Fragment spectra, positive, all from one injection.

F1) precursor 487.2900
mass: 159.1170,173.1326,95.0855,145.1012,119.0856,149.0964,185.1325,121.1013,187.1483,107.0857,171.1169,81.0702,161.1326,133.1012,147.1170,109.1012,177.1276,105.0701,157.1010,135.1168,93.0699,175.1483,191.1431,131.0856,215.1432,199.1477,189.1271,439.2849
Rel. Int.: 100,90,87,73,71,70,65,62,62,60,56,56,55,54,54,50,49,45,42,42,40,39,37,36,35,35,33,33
label: C12H15+,C13H17+,C7H11+,C11H13+,C9H11+,C10H13O+,C14H17+,-,C14H19+,C8H11+,C13H15+,C6H9+,C12H17+,C10H13+,C11H15+,C8H13+,C12H17O+,C8H9+,C12H13+,C10H15+,C7H9+,C13H19+,C13H19O+,C10H11+,C15H19O+,C15H19+,C13H17O+,-
What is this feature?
C25H43O9+ fits the precursor and fragments; [M+H]+ of C25H42O9. Structure not assigned. Elutes at 3.9 min.

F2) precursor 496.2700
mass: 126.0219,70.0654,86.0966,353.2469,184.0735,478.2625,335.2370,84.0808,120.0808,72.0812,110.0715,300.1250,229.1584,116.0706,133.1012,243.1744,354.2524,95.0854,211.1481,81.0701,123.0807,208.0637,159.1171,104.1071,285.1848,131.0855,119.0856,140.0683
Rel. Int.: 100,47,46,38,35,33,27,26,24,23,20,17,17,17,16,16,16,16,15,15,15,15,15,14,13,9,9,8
label: C2H8NO3S+,C4H8N+,C5H12N+,C24H33O2+ loss of C2H9NO4S,C9H12O4+•,C26H40NO5S+ loss of H2O,C24H31O+ loss of C2H11NO5S,-,-,-,-,-,C16H21O+,-,C10H13+,C17H23O+,-,C7H11+,C16H19+,C6H9+,C8H11O+,C7H14NO4S+,C12H15+,-,-,-,C9H11+,-
Which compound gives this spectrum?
[M+H]+ of C26H41NO6S; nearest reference CC(CCC(=O)NCCS(=O)(=O)O)C1CCC2C3C=CC4CC(=O)CCC4(C)C3CC(O)C12C, or a close isomer. Elutes at 2.9 min.

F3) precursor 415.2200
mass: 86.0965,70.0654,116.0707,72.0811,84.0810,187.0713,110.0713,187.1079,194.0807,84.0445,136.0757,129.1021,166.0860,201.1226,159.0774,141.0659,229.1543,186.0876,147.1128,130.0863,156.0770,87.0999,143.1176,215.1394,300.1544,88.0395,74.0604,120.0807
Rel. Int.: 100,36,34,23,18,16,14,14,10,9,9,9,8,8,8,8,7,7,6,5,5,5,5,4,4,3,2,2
label: C5H12N+,C4H8N+,C5H10NO2+,C4H10N+,C5H10N+,C7H11N2O4+,C5H8N3+,C8H15N2O3+,C10H12NO3+,C4H6NO+,C8H10NO+,C6H13N2O+,C9H12NO2+,C9H17N2O3+,C6H11N2O3+,C6H9N2O2+,C11H21N2O3+ loss of C7H10N2O4,C7H12N3O3+,C6H15N2O2+,C6H12NO2+,C6H10N3O2+,-,C7H15N2O+,C10H19N2O3+,C13H22N3O5+ loss of C5H9NO2,-,-,-
Which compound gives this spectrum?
Ion C18H31N4O7+, likely [M+H]+ of C18H30N4O7; structure open. Elutes at 1.8 min.

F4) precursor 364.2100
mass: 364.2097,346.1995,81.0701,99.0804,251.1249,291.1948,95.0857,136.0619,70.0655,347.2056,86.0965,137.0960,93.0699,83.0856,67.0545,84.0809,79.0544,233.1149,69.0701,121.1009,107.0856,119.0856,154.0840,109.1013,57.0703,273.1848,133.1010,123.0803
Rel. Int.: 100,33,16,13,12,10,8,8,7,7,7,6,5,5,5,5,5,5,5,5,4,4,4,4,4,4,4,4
label: precursor,C18H29NNaO4+ loss of H2O,C6H9+,C6H11O+,C12H20NaO4+ loss of C6H11NO,-,C7H11+,-,C4H8N+,-,C5H12N+,C9H13O+,C7H9+,C6H11+,C5H7+,C5H10N+,C6H7+,C12H18NaO3+ loss of C6H13NO2,C5H9+,-,C8H11+,C9H11+,C6H13NNaO2+,C8H13+,C4H9+,C18H25O2+ loss of H6NNaO3,C10H13+,C8H11O+
Identity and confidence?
Ion C18H31NNaO5+, likely [M+Na]+ of C18H31NO5; structure open. Elutes at 2.8 min.

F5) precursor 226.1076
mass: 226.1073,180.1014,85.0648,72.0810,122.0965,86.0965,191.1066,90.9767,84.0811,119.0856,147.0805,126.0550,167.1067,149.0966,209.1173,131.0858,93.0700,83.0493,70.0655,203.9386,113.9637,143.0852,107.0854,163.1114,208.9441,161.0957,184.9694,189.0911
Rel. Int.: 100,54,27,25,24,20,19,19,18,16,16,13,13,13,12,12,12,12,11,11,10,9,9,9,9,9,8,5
label: precursor,C10H14NO2+ loss of CH2O2,C5H9O+ loss of C6H7NO3,C4H10N+ loss of C7H6O4,C8H12N+ loss of C3H4O4,C5H12N+ loss of C6H4O4,-,-,C5H10N+ loss of C6H6O4,C9H11+ loss of C2H5NO4,C10H11O+ loss of CH5NO3,C6H8NO2+ loss of C5H8O2,C10H15O2+ loss of CHNO2,C10H13O+ loss of CH3NO3,-,C10H11+ loss of CH5NO4,C7H9+ loss of C4H7NO4,C5H7O+ loss of C6H9NO3,C4H8N+ loss of C7H8O4,-,-,-,C8H11+ loss of C3H5NO4,-,-,-,-,-
Which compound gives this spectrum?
Ion C11H16NO4+, likely [M+H]+ of C11H15NO4; structure open. Elutes at 1.4 min.

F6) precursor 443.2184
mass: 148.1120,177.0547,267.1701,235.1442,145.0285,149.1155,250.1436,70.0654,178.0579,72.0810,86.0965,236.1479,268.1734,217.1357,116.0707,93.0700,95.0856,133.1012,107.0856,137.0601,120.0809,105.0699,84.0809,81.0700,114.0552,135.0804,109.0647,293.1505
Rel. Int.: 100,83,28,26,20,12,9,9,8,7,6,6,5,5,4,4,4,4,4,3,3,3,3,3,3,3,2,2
label: C10H14N+,C10H9O3+,C14H23N2O3+ loss of C10H8O3,C13H19N2O2+,C9H5O2+,-,C14H20NO3+ loss of C10H11NO3,C4H8N+,-,C4H10N+,C5H12N+,-,-,-,C5H10NO2+,-,-,-,-,-,-,-,-,-,-,-,-,-
Identity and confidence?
Composition C24H31N2O6+; not identified further. Likely class: Cinnamic acids and derivatives. Elutes at 3.0 min.

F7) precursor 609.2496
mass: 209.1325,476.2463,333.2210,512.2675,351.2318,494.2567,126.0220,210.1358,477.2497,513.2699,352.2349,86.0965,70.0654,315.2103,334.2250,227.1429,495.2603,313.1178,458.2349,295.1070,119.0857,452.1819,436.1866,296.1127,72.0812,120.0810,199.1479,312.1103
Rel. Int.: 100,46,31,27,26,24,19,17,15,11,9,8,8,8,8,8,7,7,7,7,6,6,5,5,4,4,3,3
label: -,C22H38NO10+ loss of C4H7NS2,-,C26H42NO7S+ loss of H3NO3S,-,-,C2H8NO3S+,-,-,-,-,C5H12N+,C4H8N+,-,-,C16H19O+,-,C17H17N2O4+,-,C17H15N2O3+,C9H11+,-,-,-,C4H10N+,-,-,-
What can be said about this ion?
Ion C26H45N2O10S2+, likely [M+NH4]+ of C26H41NO10S2; structure open. Likely class: Steroids and steroid derivatives. Elutes at 2.9 min.

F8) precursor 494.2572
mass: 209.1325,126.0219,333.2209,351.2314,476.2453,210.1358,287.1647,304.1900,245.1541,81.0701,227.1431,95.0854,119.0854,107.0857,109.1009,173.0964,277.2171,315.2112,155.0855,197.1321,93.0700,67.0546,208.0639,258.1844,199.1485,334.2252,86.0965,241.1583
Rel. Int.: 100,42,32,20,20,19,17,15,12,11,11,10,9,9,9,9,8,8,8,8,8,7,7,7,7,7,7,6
label: C16H17+,C2H8NO3S+,C24H29O+ loss of C2H11NO5S,C24H31O2+ loss of C2H9NO4S,C26H38NO5S+ loss of H2O,-,C18H23O3+,C18H26NO3+ loss of C8H14O3S,C16H21O2+,C6H9+,C16H19O+,C7H11+,C9H11+,C8H11+,C8H13+,C12H13O+,C18H29O2+,C24H27+ loss of C2H13NO6S,C12H11+,C15H17+,C7H9+,C5H7+,C7H14NO4S+,C17H24NO+,C15H19+,-,C5H12N+,C17H21O+
Best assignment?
Composition C26H40NO6S+; not identified further. Likely class: Steroids and steroid derivatives. Elutes at 3.5 min.
Chance of each structure: 12% CC(CCC(=O)NCCS(=O)(=O)O)C1CCC2C3C(O)CC4=CC(=O)CCC4(C)C3CC(O)C12C as [M+H-H2O]+ (in silico); 9% CC(CCC(=O)NCCS(=O)(=O)O)C1CCC2C3C=CC4=CC(=O)CCC4(C)C3CC(O)C12C as [M+H]+ (in silico); 79% other

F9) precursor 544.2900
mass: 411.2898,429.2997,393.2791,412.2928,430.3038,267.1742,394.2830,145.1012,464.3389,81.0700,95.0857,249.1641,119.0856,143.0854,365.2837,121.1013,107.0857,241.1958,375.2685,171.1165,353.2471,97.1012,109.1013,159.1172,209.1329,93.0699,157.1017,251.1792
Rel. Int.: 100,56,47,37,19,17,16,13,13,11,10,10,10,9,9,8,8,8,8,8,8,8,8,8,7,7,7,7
label: C24H43O3S+ loss of C3H3NO5,-,-,-,-,C19H23O+,-,C11H13+,C27H46NO5+ loss of SO3,C6H9+,C7H11+,C19H21+,C9H11+,C11H11+,C26H37O+ loss of CH9NO7S,-,C8H11+,C18H25+,-,C13H15+,C24H33O2+ loss of C3H13NO6S,C7H13+,C8H13+,C12H15+,C16H17+,C7H9+,C12H13+,C19H23+
What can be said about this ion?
Composition C27H46NO8S+; not identified further. Likely class: Steroids and steroid derivatives. Elutes at 4.1 min.

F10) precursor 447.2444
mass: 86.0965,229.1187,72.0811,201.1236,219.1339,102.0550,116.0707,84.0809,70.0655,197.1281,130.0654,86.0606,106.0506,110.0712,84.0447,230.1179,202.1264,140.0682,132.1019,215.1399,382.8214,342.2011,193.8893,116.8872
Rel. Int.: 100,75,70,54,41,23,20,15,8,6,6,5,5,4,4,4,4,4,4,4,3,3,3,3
label: C5H12N+,C10H17N2O4+,C4H10N+,C9H17N2O3+,C9H19N2O4+,C4H8NO2+,C5H10NO2+,C5H10N+,C4H8N+,C10H17N2O2+,C9H8N+,C4H8NO+,C3H8NO3+,C5H8N3+,C4H6NO+,-,-,-,-,-,-,-,-,-
What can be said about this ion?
Ion C19H35N4O8+, likely [M+H]+ of C19H34N4O8; structure open. Likely class: Polypeptides. Elutes at 1.4 min.
Chance of each structure for C19H34N4O8 [M+H]+: 16% CCC(C)C(NC(=O)C(CCC(=O)O)NC(=O)C(N)C(C)C)C(=O)NC(CO)C(=O)O (in silico); 84% other

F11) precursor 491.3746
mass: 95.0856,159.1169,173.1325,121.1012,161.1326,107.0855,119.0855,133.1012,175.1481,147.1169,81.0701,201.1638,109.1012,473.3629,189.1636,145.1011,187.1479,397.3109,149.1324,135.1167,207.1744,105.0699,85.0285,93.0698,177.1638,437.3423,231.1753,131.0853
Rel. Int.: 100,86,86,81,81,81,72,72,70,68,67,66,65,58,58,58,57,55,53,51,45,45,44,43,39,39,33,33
label: C7H11+,C12H15+,C13H17+,-,C12H17+,C8H11+,C9H11+,C10H13+,C13H19+,C11H15+,C6H9+,C15H21+,C8H13+,C30H49O4+ loss of H2O,C14H21+,C11H13+,C14H19+,-,C11H17+,C10H15+,C14H23O+,C8H9+,-,C7H9+,C13H21+,C30H45O2+ loss of 3 H2O,-,C10H11+
Which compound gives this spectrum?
Level 3: related to the [M+H-H2O]+ ion of Panaxatriol, CC1(C)CCCC(C)(C2CCC3(C)C2C(O)CC2C4(C)CCC(O)C(C)(C)C4C(O)CC23C)O1, with +O2 (+31.9898 Da). 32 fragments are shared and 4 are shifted. Ion formula C30H51O5+. Suggests two more oxygens. The formula is firmer than the structure. Elutes at 4.3 min.

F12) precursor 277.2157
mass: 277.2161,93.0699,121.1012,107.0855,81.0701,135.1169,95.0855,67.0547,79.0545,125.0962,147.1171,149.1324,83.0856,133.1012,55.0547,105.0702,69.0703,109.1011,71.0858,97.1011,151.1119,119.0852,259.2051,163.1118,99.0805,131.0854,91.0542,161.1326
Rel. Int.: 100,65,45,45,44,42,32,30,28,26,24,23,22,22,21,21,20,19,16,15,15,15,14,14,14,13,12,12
label: precursor,C7H9+ loss of C11H20O2,-,C8H11+ loss of C10H18O2,C6H9+ loss of C12H20O2,C10H15+ loss of C8H14O2,C7H11+ loss of C11H18O2,C5H7+,C6H7+ loss of C12H22O2,C8H13O+ loss of C10H16O,C11H15+ loss of C7H14O2,C11H17+ loss of C7H12O2,C6H11+ loss of C12H18O2,C10H13+ loss of C8H16O2,C4H7+,C8H9+ loss of C10H20O2,C5H9+,C8H13+ loss of C10H16O2,C5H11+,C7H13+ loss of C11H16O2,C10H15O+ loss of C8H14O,C9H11+ loss of C9H18O2,C18H27O+ loss of H2O,-,-,C10H11+ loss of C8H18O2,C7H7+ loss of C11H22O2,C12H17+ loss of C6H12O2
What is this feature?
Lipid FA 18:4 (C18H28O2, [M+H]+), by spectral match. Belongs to fatty acid. Elutes at 3.3 min.

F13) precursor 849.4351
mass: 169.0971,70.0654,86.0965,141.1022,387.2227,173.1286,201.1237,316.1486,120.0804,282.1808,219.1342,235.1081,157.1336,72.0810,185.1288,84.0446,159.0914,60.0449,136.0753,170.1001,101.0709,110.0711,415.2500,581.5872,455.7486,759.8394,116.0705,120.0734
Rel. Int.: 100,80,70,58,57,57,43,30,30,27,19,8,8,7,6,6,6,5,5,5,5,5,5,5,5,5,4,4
label: C8H13N2O2+,C4H8N+,C5H12N+,C7H13N2O+,-,C8H17N2O2+,C9H17N2O3+,-,C8H10N+,C14H24N3O3+,-,C12H15N2O3+,C8H17N2O+,C4H10N+,C9H17N2O2+,C4H6NO+,C10H11N2+,C2H6NO+,C8H10NO+,-,C4H9N2O+,C5H8N3+,-,-,-,-,C5H10NO2+,-
Annotation?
Ion C39H61N8O13+, likely [M+H]+ of C39H60N8O13; structure open. Likely class: Polypeptides. Elutes at 2.9 min.

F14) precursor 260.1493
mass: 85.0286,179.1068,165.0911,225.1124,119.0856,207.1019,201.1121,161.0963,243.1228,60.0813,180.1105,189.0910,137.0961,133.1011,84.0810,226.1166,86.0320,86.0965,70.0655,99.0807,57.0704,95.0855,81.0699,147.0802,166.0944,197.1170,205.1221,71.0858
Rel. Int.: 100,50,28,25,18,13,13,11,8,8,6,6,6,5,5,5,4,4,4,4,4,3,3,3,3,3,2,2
label: C4H5O2+ loss of C8H17NO3,C11H15O2+ loss of CH7NO3,C10H13O2+ loss of C2H9NO3,C12H17O4+ loss of H2O + NH3,C9H11+ loss of C3H11NO5,C12H15O3+ loss of 2 H2O + NH3,C10H17O4+ loss of C2H5NO,C11H13O+ loss of CH9NO4,C12H19O5+ loss of NH3,C3H10N+,-,C12H13O2+ loss of H9NO3,C9H13O+ loss of C3H9NO4,C10H13+ loss of C2H9NO5,C5H10N+ loss of C7H12O5,-,-,-,-,-,-,-,-,-,-,-,-,-
Identity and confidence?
[M+H]+ of CAR 5:1;O, C12H21NO5 (rule-based lipid annotation). Elutes at 2.3 min.

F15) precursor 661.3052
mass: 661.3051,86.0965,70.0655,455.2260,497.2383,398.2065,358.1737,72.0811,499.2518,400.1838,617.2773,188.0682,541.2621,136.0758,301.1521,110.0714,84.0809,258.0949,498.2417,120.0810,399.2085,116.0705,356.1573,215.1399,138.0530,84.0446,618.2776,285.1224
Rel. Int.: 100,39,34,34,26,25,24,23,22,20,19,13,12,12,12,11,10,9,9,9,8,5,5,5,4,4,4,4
label: precursor,C5H12N+,C4H8N+,-,-,-,-,C4H10N+,-,-,-,C9H11NNaO2+,-,C8H10NO+,-,C5H8N3+,C5H10N+,-,-,C8H10N+,-,C5H10NO2+,-,-,C5H9NNaO2+,C4H6NO+,C29H43N2NaO11+•,-
Identity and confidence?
Ion C30H46N4NaO11+, likely [M+Na]+ of C30H46N4O11; structure open. Elutes at 2.5 min.
Chance of each structure for C30H46N4O11 [M+Na]+: 9% CC(C)CC(NC(=O)C(NCC(=O)C(O)C(O)C(O)CO)C(C)O)C(=O)NC(Cc1ccccc1)C(=O)N1CCCC1C(=O)O (in silico); 7% CC(C)CC(NC(=O)C1CCCN1C(=O)C(NCC(=O)C(O)C(O)C(O)CO)C(C)O)C(=O)NC(Cc1ccccc1)C(=O)O (in silico); 84% other

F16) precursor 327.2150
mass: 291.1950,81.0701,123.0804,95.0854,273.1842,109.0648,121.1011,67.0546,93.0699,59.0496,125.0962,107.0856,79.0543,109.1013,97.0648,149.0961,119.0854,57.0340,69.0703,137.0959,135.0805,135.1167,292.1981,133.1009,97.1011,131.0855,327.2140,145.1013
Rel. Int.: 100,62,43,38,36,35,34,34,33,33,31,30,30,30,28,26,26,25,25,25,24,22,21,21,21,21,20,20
label: C18H27O3+ loss of 2 H2O,C6H9+,C8H11O+,C7H11+,C18H25O2+ loss of 3 H2O,C7H9O+,-,C5H7+,C7H9+,C3H7O+,C8H13O+,C8H11+,C6H7+,C8H13+,C6H9O+,C10H13O+ loss of C8H18O4,C9H11+,C3H5O+,C5H9+,C9H13O+ loss of C9H18O4,C9H11O+ loss of C9H20O4,C10H15+ loss of C8H16O5,-,C10H13+ loss of C8H18O5,C7H13+,C10H11+ loss of C8H20O5,precursor,C11H13+ loss of C7H18O5
Identity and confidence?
Level 4: C18H31O5+. Elutes at 2.9 min.

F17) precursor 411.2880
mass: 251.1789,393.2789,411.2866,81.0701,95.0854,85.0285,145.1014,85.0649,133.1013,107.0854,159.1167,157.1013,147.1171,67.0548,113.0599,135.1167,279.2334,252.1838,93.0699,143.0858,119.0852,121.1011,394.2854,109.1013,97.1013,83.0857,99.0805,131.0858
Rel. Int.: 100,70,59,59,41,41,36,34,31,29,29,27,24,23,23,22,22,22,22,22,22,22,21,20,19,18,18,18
label: C19H23+ loss of C8H16O3,C27H37O2+ loss of H2O,precursor,C6H9+,C7H11+,C4H5O2+,C11H13+,C5H9O+,C10H13+,C8H11+,C12H15+,C12H13+,C11H15+,C5H7+,C6H9O2+,C10H15+,C18H31O2+ loss of C9H8O,-,C7H9+,C11H11+,C9H11+,-,C27H38O2+•,C8H13+,C7H13+,C6H11+,C6H11O+,C10H11+
What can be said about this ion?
Composition C27H39O3+; not identified further. Elutes at 4.2 min.

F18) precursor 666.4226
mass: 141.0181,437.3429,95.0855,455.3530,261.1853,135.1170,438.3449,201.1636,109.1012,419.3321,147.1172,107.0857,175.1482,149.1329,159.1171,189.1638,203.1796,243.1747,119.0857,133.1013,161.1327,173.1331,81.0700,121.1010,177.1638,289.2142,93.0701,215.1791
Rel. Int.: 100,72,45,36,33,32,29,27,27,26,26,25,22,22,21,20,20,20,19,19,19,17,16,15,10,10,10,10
label: C6H5O4+,C30H45O2+,C7H11+,C30H47O3+,C17H25O2+,C10H15+,-,C15H21+,C8H13+,-,C11H15+,C8H11+,C13H19+,C11H17+,C12H15+,C14H21+,C15H23+,C17H23O+,C9H11+,C10H13+,C12H17+,C13H17+,C6H9+,-,C13H21+,C19H29O2+,C7H9+,C16H23+
Annotation?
Composition C36H60NO10+; not identified further. Likely class: Prenol lipids. Elutes at 4.1 min.

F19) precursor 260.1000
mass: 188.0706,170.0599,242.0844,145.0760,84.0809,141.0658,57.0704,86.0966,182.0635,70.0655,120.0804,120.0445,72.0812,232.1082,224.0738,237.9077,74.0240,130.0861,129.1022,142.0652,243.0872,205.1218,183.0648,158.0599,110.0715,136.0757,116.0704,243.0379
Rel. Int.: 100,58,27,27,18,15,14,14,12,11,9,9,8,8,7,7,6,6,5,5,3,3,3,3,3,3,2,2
label: C11H10NO2+ loss of C2H4N2O,C11H8NO+ loss of C2H6N2O2,-,C9H9N2+ loss of C4H5NO3,C5H10N+ loss of C8H4N2O3,C6H9N2O2+ loss of C7H5NO,C4H9+,-,-,C4H8N+ loss of C9H6N2O3,C8H10N+ loss of C5H4N2O3,C7H6NO+ loss of C6H8N2O2,-,C12H14N3O2+ loss of CO,-,-,C2H4NO2+ loss of C11H10N2O,-,-,C10H8N+ loss of C3H6N2O3,-,-,-,-,-,-,-,-
Identity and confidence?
Composition C13H14N3O3+; not identified further. Likely class: Carboxylic acids and derivatives. Elutes at 1.5 min.

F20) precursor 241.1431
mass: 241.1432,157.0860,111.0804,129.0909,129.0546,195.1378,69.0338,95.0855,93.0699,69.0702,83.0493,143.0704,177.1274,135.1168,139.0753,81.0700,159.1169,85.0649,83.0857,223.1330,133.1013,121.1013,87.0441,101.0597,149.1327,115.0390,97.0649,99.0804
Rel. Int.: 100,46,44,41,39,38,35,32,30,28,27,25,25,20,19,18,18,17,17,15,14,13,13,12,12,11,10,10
label: precursor,C8H13O3+ loss of C5H8O,C7H11O+ loss of C6H10O3,C7H13O2+ loss of C6H8O2,C6H9O3+ loss of C7H12O,C12H19O2+ loss of CH2O2,C4H5O+ loss of C9H16O3,C7H11+ loss of C6H10O4,C7H9+ loss of C6H12O4,C5H9+ loss of C8H12O4,C5H7O+ loss of C8H14O3,C7H11O3+ loss of C6H10O,C12H17O+ loss of CH2O2 + H2O,C10H15+ loss of C3H6O4,C8H11O2+ loss of C5H10O2,C6H9+ loss of C7H12O4,C12H15+ loss of CH6O4,C5H9O+ loss of C8H12O3,C6H11+ loss of C7H10O4,C13H19O3+ loss of H2O,C10H13+ loss of C3H8O4,-,C4H7O2+ loss of C9H14O2,C5H9O2+ loss of C8H12O2,C11H17+ loss of C2H4O4,C5H7O3+ loss of C8H14O,C6H9O+ loss of C7H12O3,C6H11O+ loss of C7H10O3
Annotation?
Formula only (level 4): C13H20O4, [M+H]+. Elutes at 2.6 min.

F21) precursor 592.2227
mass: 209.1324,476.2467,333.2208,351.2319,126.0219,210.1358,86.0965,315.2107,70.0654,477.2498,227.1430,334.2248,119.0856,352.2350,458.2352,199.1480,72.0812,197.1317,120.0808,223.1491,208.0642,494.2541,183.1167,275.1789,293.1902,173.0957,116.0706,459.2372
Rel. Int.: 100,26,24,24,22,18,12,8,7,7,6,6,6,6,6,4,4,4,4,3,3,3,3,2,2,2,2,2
label: C16H17+,-,C24H29O+,C24H31O2+,C2H8NO3S+,-,C5H12N+,C24H27+,C4H8N+,-,C16H19O+,-,C9H11+,-,-,C15H19+,-,-,-,-,-,-,-,-,-,-,-,-
Best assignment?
Composition C26H42NO10S2+; not identified further. Likely class: Steroids and steroid derivatives. Elutes at 2.8 min.

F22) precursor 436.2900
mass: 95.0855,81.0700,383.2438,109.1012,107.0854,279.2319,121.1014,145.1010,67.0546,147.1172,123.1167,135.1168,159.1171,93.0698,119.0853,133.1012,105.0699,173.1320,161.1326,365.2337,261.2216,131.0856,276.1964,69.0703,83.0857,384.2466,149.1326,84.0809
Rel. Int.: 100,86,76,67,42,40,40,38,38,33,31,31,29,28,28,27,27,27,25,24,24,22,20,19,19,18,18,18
label: C7H11+,C6H9+,C21H35O6+ loss of 2 H2O + NH3,C8H13+,C8H11+,C18H31O2+ loss of C3H11NO6,-,C11H13+,C5H7+,C11H15+,C9H15+,C10H15+,C12H15+,C7H9+,C9H11+,C10H13+,C8H9+,C13H17+,C12H17+,C21H33O5+ loss of H9NO3,C18H29O+ loss of C3H13NO7,C10H11+,-,C5H9+,C6H11+,-,C11H17+,-
Annotation?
Ion C21H42NO8+, likely [M+NH4]+ of C21H38O8; structure open. Elutes at 3.9 min.

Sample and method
Organism: Mus musculus
MS platform: Q Exactive
Preparation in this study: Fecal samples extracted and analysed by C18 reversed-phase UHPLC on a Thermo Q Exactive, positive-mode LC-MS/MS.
Time: day 4 of sleep disruption
Material: feces
Medium: regular chow diet
Method: C18 RP UHPLC, Q Exactive, positive mode
Strain: C57BL/6N
Latitude and longitude as deposited: 42.06 N, 87.67 W
Treatment: control (no sleep disruption)
Project: ONR MouseStudy
MassIVE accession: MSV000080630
